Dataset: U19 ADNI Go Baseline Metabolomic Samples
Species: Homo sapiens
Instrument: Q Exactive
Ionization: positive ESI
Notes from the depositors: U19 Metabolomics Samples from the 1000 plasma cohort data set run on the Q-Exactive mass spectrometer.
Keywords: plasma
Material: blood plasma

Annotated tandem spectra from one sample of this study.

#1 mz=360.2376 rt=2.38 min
69.0782 41
81.0704 131 C6H9+
81.0879 40
84.0814 77 C5H10N+
102.0916 301 C5H12NO+
123.1170 234 C9H15+
146.1174 999 C7H16NO2+
147.1210 64
159.0650 139 C7H11O4+
163.0752 127 C10H11O2+
215.8488 48
360.2374 641 C18H34NO6+ (precursor)
Annotation?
Ion C18H34NO6+, likely [M+H]+ of C18H33NO6; structure open.
Structure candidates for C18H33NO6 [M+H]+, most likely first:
COC(=O)CCC(=O)OC1CC(C)(C)N(OCC(C)(C)O)C(C)(C)C1: 0.04
CC(C)(O)CON1C(C)(C)CC(OC(=O)CCCC(=O)O)CC1(C)C: 0.03
CC1(C)CC(O)CC(C)(C)N1CCOCCOC(=O)CCCC(=O)O (in silico): 0.03
other: 0.90

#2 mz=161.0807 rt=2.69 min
59.0499 181 C3H7O+
84.9602 16
101.0600 999 C5H9O2+
102.0634 59
129.0546 461 C6H9O3+
130.0579 36
138.0340 18
Annotation?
Ion C7H13O4+, likely [M+H]+ of C7H12O4; structure open.
Structure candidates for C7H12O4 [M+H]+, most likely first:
Dimethyl glutarate, COC(=O)CCCC(=O)OC: 0.37
Methyl hexanedioate, COC(=O)CCCCC(=O)O: 0.04
dimethyl 2-methylbutanedioate, COC(=O)CC(C)C(=O)OC: 0.03
other: 0.56

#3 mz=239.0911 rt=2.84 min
55.0186 17
100.1125 19
147.0801 23
149.0957 17
165.0545 42 C9H9O3+
177.0910 17
179.0700 936 C10H11O3+
180.0733 114
181.0471 33
193.0857 999 C11H13O3+
194.0891 121
221.0805 139 C12H13O4+
222.0843 31
239.0909 389 C12H15O5+ (precursor)
Annotation?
Ion C12H15O5+, likely [M+H]+ of C12H14O5; structure open.
Structure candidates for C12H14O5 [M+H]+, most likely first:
3-carboxy-4-methyl-5-propylene-2-furanpropanoic acid, CC=Cc1oc(CCC(=O)O)c(C(=O)O)c1C: 0.20
3,4-dimethyl-5-carboxyethyl-2-furanacrylic acid, Cc1c(C=CC(=O)O)oc(CCC(=O)O)c1C: 0.14
CC1=CC(=O)C(CC(=O)O)(CC(=O)O)C(C)=C1: 0.04
CC1=CC=C(C)C(CC(=O)O)(CC(=O)O)C1=O: 0.03
other: 0.59

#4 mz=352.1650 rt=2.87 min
80.9484 385
90.9770 260
120.0808 999 C8H10N+
121.0844 77
146.0599 59 C9H8NO+
158.9640 99
169.9033 45
175.0864 83 C10H11N2O+
188.0703 544 C11H10NO2+
189.0736 91
205.0969 365 C11H13N2O2+
206.1002 54
216.9220 45
352.1651 70 C20H22N3O3+ (precursor)
Best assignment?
H-phe-trp-oh, NC(Cc1ccccc1)C(=O)NC(Cc1c[nH]c2ccccc12)C(=O)O or a close isomer (C20H21N3O3, [M+H]+). Class: Carboxylic acids and derivatives.
Structure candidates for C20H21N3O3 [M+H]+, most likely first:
H-phe-trp-oh, NC(Cc1ccccc1)C(=O)NC(Cc1c[nH]c2ccccc12)C(=O)O: 0.99
other: 0.01

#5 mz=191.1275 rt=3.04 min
57.0343 40
73.0654 999 C4H9O+
74.0687 52
100.0249 53
101.0600 956 C5H9O2+
102.0633 72
105.9632 81
107.9601 39
110.0088 129
128.0192 848
129.0200 70
146.0297 73
151.0349 53
168.9464 48
Identity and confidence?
Ion C9H19O4+, likely [M+H]+ of C9H18O4; structure open.
Structure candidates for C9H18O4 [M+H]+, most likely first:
1-(1-methoxypropan-2-yloxy)propan-2-yl acetate, COCC(C)OCC(C)OC(C)=O: 0.35
other: 0.65

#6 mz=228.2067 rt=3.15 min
72.0814 999 C4H10N+
73.0847 37
80.9484 25
90.9771 34
91.9804 22
105.0339 20
149.0595 108
150.0632 22
156.1382 457 C9H18NO+
157.1415 63
163.9401 32
183.1491 495 C10H19N2O+
184.1525 48
201.1393 19
What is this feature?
The ion is C12H26N3O+.

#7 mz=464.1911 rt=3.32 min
80.9484 11
84.0812 28
86.0968 43 C5H12N+
112.0759 43 C6H10NO+
137.0595 136 C8H9O2+
141.0176 11
143.0489 17
161.0597 14
175.0750 23
203.0700 878 C12H11O3+
204.0733 112
288.1589 999 C17H22NO3+
289.1624 188
464.1916 66 C23H30NO9+ (precursor)
Best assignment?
Ion C23H30NO9+, likely [M+H]+ of C23H29NO9; structure open. Class: Organooxygen compounds.
Structure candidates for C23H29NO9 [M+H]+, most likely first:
COc1cc(C=CC=CC(=O)N2CCCCC2)ccc1OC1OC(C(=O)O)C(O)C(O)C1O (in silico): 0.21
COc1ccc(C=CC=CC(=O)N2CCCCC2)cc1OC1OC(C(=O)O)C(O)C(O)C1O (in silico): 0.03
other: 0.76

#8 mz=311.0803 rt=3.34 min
92.0498 221 C6H6N+
108.0445 388 C6H6NO+
154.0608 35 C6H8N3O2+
155.0687 56
156.0110 719 C6H6NO2S+
156.0765 797 C6H10N3O2+
157.0146 46
157.0797 54
173.0580 29
218.0225 121 C6H8N3O4S+
230.0793 31
245.1028 203 C12H13N4O2+
246.1065 29
311.0801 999 C12H15N4O4S+ (precursor)
Best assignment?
Level 2: Sulfadimethoxine | C12H14N4O4S | [M+H]+ | COc1cc(NS(=O)(=O)c2ccc(N)cc2)nc(OC)n1 Alternative with the same formula: Sulfadoxine (COc1ncnc(NS(=O)(=O)c2ccc(N)cc2)c1OC). Compound class: Benzene and substituted derivatives.

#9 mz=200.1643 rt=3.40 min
67.0548 379 C5H7+
69.0705 287 C5H9+
71.0497 270 C4H7O+
81.0703 974 C6H9+
85.0652 605 C5H9O+
95.0858 999 C7H11+
115.9794 262
128.1434 513
128.9507 612
131.9741 793
132.9694 267
135.9452 270
147.1166 554 C11H15+
165.1272 454 C11H17O+
Identity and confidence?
The ion is C11H22NO2+.

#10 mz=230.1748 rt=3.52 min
81.0704 94 C6H9+
83.0860 88 C6H11+
93.0703 100 C7H9+
97.0650 54 C6H9O+
107.0858 76 C8H11+
149.1322 214 C11H17+
166.1587 264 C11H20N+
167.1429 84 C11H19O+
177.1269 61 C12H17O+
184.1697 97 C11H22NO+
194.1536 146 C12H20NO+
195.1377 77 C12H19O2+
212.1642 999 C12H22NO2+
213.1676 142
Which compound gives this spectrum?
Ion C12H24NO3+, likely [M+H]+ of C12H23NO3; structure open. Class: Fatty Acyls.
Structure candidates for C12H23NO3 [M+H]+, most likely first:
12-amino-12-oxododecanoic acid, NC(=O)CCCCCCCCCCC(=O)O (in silico): 0.21
other: 0.79

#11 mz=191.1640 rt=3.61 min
57.0706 181 C4H9+
59.0499 999 C3H7O+
60.0532 37
100.0247 39
105.0036 19
107.9601 19
110.0089 47
115.1119 16
128.0192 405
129.0200 37
146.0296 27
150.9357 20
151.0351 24
168.9459 17
Annotation?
Ion C10H23O3+, likely [M+H]+ of C10H22O3; structure open. Class: Organooxygen compounds.
Structure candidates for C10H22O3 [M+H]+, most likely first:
1-(1-butoxypropan-2-yloxy)propan-2-ol, CCCCOCC(C)OCC(C)O: 0.27
2-(2-butoxypropoxy)propan-1-ol, CCCCOC(C)COC(C)CO: 0.05
3-(3-butoxypropoxy)propan-1-ol, CCCCOCCCOCCCO (in silico): 0.03
1-(2-butoxypropoxy)propan-2-ol, CCCCOC(C)COCC(C)O: 0.03
other: 0.62

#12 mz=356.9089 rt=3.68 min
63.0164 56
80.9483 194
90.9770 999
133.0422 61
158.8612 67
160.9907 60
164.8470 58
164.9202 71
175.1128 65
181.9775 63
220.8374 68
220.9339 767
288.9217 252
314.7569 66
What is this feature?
Unassigned.

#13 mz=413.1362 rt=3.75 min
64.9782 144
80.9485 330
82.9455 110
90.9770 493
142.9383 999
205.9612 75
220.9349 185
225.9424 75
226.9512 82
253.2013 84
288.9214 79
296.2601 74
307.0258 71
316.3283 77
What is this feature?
Unknown.

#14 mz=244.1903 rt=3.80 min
81.0704 92 C6H9+
83.0860 83 C6H11+
95.0859 67 C7H11+
97.1015 46 C7H13+
107.0857 56 C8H11+
121.1012 57 C9H13+
163.1479 145 C12H19+
180.1744 274 C12H22N+
181.1584 49 C12H21O+
181.1777 44
198.1849 41 C12H24NO+
208.1693 129 C13H22NO+
226.1798 999 C13H24NO2+
227.1832 163
Which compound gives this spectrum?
Ion C13H26NO3+, likely [M+H]+ of C13H25NO3; structure open. Class: Fatty Acyls.
Structure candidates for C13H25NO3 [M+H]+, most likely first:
13-amino-13-oxotridecanoic acid, NC(=O)CCCCCCCCCCCC(=O)O (in silico): 0.21
other: 0.79

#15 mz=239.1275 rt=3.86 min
57.0342 50 C3H5O+
59.0499 929 C3H7O+
80.9483 60
90.9771 106
100.1124 168
105.0337 999 C7H5O+
108.0341 35
123.0801 34
126.1278 54
163.0752 786 C10H11O2+
164.0785 119
167.1544 36
198.2221 36
198.9959 42
Which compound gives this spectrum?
Ion C13H19O4+, likely [M+H]+ of C13H18O4; structure open. Class: Benzene and substituted derivatives.
Structure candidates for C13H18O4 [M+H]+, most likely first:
1-(1-hydroxypropan-2-yloxy)propan-2-yl benzoate, CC(CO)OCC(C)OC(=O)c1ccccc1: 0.05
3-(3-hydroxypropoxy)propyl benzoate, O=C(OCCCOCCCO)c1ccccc1: 0.04
1-(2-hydroxypropoxy)propan-2-yl benzoate, CC(O)COCC(C)OC(=O)c1ccccc1: 0.03
other: 0.88

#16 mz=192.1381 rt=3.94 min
58.0659 23
72.0449 29
100.0246 30
100.0760 52 C5H10NO+
109.0650 20
110.0089 51
119.0492 999 C8H7O+
120.0525 102
128.0192 323
129.0200 40
130.0166 50
135.0440 57
149.0596 19
192.1380 780 C12H18NO+ (precursor)
Best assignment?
The ion is C12H18NO+.

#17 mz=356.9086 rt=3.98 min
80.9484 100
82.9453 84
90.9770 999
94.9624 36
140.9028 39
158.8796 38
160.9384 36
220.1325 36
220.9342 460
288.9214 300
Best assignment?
Not annotated.

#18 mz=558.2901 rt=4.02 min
165.0908 754 C10H13O2+
166.0940 88
177.0907 81 C11H13O2+
177.1272 96 C12H17O+
199.1116 66 C14H15O+
203.1064 357 C13H15O2+
205.1222 127 C13H17O2+
217.1220 72 C14H17O2+
311.1996 139
319.1897 63 C19H27O4+
329.2104 367 C21H29O3+
330.2140 97
347.2211 999 C21H31O4+
348.2245 260
Which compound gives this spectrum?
Ion C27H44NO11+, likely [M+NH4]+ of C27H40O11; structure open.

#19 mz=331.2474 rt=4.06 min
71.0861 199 C5H11+
80.9483 209
81.0704 311 C6H9+
85.1016 283 C6H13+
93.0703 196 C7H9+
95.0858 307 C7H11+
113.0961 186 C7H13O+
121.1012 349 C9H13+
128.9535 283
139.1115 291 C9H15O+
149.0596 250 C9H9O2+
277.2158 652 C18H29O2+
295.2262 999 C18H31O3+
296.2293 286
Identity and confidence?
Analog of FA 18:1;O2; mass difference +15.9949, +O. Likely C18H34O5, observed as [M+H]+. The link is tentative.

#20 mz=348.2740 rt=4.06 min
80.9484 97
81.0705 146 C6H9+
82.9453 335
90.9771 272
95.0860 144 C7H11+
113.0963 134 C7H13O+
139.1119 156 C9H15O+
147.1169 139 C11H15+
165.1277 112 C11H17O+
167.1069 95 C10H15O2+
277.2153 287 C18H29O2+
278.2194 116
295.2262 999 C18H31O3+
296.2296 266
Best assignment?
Ion C18H38NO5+, likely [M+NH4]+ of C18H34O5; structure open. Class: Fatty Acyls.

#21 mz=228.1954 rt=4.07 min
55.0550 201 C4H7+
67.0548 308 C5H7+
69.0705 221 C5H9+
81.0704 464 C6H9+
83.0860 408 C6H11+
93.0703 132 C7H9+
95.0858 999 C7H11+
97.1015 281 C7H13+
109.1013 631 C8H13+
119.0856 188 C9H11+
133.1010 248 C10H13+
175.1479 671 C13H19+
193.1585 255 C13H21O+
228.1954 127 C13H26NO2+ (precursor)
Identity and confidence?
The ion is C13H26NO2+. Class: Fatty Acyls.

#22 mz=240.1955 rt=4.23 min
69.0705 426 C5H9+
81.0704 561 C6H9+
83.0860 258 C6H11+
95.0858 999 C7H11+
97.1015 199 C7H13+
100.1123 374
107.0856 246 C8H11+
109.1013 279 C8H13+
121.1012 387 C9H13+
159.9689 222
177.9796 233
187.1476 240 C14H19+
198.2215 411
240.1955 177 C14H26NO2+ (precursor)
What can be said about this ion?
The ion is C14H26NO2+.

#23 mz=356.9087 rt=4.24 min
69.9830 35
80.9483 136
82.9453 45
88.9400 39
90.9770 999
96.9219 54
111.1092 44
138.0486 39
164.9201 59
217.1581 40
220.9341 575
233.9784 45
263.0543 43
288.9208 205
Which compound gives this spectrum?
No annotation.

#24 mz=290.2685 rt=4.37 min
56.0502 37 C3H6N+
57.0706 25 C4H9+
58.0658 37 C3H8N+
60.0450 9
71.0861 20 C5H11+
74.0606 64 C3H8NO+
86.0605 15 C4H8NO+
88.0761 58 C4H10NO+
118.0863 25 C5H12NO2+
122.0812 69 C4H12NO3+
242.2474 324 C15H32NO+
243.2508 57
272.2578 14 C16H34NO2+
290.2684 999 C16H36NO3+ (precursor)
Annotation?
Ion C16H36NO3+, likely [M+H]+ of C16H35NO3; structure open. Class: Organonitrogen compounds.
Structure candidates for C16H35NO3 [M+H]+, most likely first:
N,N-bis(2-hydroxyethyl)dodecan-1-amine oxide, CCCCCCCCCCCC[N+]([O-])(CCO)CCO: 0.49
other: 0.51

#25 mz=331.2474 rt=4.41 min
69.0705 196 C5H9+
81.0704 237 C6H9+
85.1016 501 C6H13+
93.0702 220 C7H9+
95.0858 419 C7H11+
113.0962 500 C7H13O+
121.1012 474 C9H13+
139.1115 299 C9H15O+
149.0595 234 C9H9O2+
165.1270 240 C11H17O+
185.1168 269
277.2157 494 C18H29O2+
295.2261 999 C18H31O3+
296.2297 235
Best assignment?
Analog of FA 18:1;O2; mass difference +15.9949, +O. Formula C18H34O5, [M+H]+. Suggests an extra oxygen (hydroxylated or oxidized form). Treat the relationship as a lead only.

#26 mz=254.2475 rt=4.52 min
57.0706 123 C4H9+
60.0452 208 C2H6NO+
67.0549 169 C5H7+
69.0705 454 C5H9+
81.0704 279 C6H9+
83.0860 420 C6H11+
90.9771 176
95.0859 341 C7H11+
97.1015 263 C7H13+
109.1014 287 C8H13+
121.1012 128 C9H13+
212.2373 368 C14H30N+
237.1848 207
254.2474 999 C16H32NO+ (precursor)
What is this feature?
The ion is C16H32NO+.
Structure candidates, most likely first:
N-[(Z)-tetradec-9-enyl]acetamide, CCCCC=CCCCCCCCCNC(C)=O as [M+H]+: 0.12
N-(3-hydroxytetradecan-2-yl)acetamide, CCCCCCCCCCCC(O)C(C)NC(C)=O as [M+H-H2O]+: 0.07
other: 0.81

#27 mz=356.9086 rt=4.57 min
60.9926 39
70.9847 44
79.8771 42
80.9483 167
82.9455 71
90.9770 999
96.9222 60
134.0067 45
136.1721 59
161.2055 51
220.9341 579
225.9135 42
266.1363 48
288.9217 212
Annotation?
Not annotated.

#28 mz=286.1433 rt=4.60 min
69.0704 38
80.9483 142
81.0703 24
82.9454 173
86.0968 39
90.9770 76
112.0758 58 C6H10NO+
135.0440 133 C8H7O2+
143.0489 67 C10H7O+
171.0440 29
201.0544 999 C12H9O3+
202.0578 139
208.8823 35
286.1433 751 C17H20NO3+ (precursor)
Best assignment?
The ion is C17H20NO3+. Class: Benzodioxoles.

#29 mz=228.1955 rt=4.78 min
55.0549 263 C4H7+
67.0549 241 C5H7+
69.0705 354 C5H9+
81.0703 430 C6H9+
83.0859 497 C6H11+
90.9770 653
95.0859 999 C7H11+
97.1016 260 C7H13+
109.1014 679 C8H13+
119.0857 296 C9H11+
119.9751 383
163.9650 460
175.1478 572 C13H19+
193.1585 258 C13H21O+
Annotation?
The ion is C13H26NO2+.

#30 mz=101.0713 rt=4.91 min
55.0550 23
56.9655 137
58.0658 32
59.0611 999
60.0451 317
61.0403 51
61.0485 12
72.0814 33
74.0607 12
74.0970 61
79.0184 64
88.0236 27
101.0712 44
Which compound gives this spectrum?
No annotation.

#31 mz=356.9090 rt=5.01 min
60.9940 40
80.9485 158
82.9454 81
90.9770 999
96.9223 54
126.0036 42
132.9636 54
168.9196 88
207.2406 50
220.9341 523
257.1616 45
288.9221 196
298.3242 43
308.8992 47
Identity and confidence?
No confident match or formula.

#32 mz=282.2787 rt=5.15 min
55.0551 85 C4H7+
57.0707 126 C4H9+
60.0452 115 C2H6NO+
69.0705 197 C5H9+
71.0863 50 C5H11+
80.9484 56
83.0860 193 C6H11+
85.1018 73 C6H13+
90.9770 83
97.1017 114 C7H13+
109.1016 51 C8H13+
111.1170 77 C8H15+
240.2683 313 C16H34N+
282.2786 999 C18H36NO+ (precursor)
What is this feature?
The ion is C18H36NO+.
Structure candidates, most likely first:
N-[(E)-hexadec-2-enyl]acetamide, CCCCCCCCCCCCCC=CCNC(C)=O as [M+H]+: 0.44
N-[(2S,3R)-3-hydroxyhexadecan-2-yl]acetamide, CCCCCCCCCCCCCC(O)C(C)NC(C)=O as [M+H-H2O]+: 0.08
other: 0.48

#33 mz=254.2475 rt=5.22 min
55.0550 167 C4H7+
57.0706 195 C4H9+
60.0451 239 C2H6NO+
69.0705 467 C5H9+
71.0862 155 C5H11+
80.9484 110
81.0703 136 C6H9+
83.0861 266 C6H11+
95.0859 140 C7H11+
97.1015 108 C7H13+
111.1168 149 C8H15+
128.9533 201
212.2371 254 C14H30N+
254.2473 999 C16H32NO+ (precursor)
What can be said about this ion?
The ion is C16H32NO+.
Structure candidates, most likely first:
N-[(Z)-tetradec-9-enyl]acetamide, CCCCC=CCCCCCCCCNC(C)=O as [M+H]+: 0.12
N-(3-hydroxytetradecan-2-yl)acetamide, CCCCCCCCCCCC(O)C(C)NC(C)=O as [M+H-H2O]+: 0.07
other: 0.81
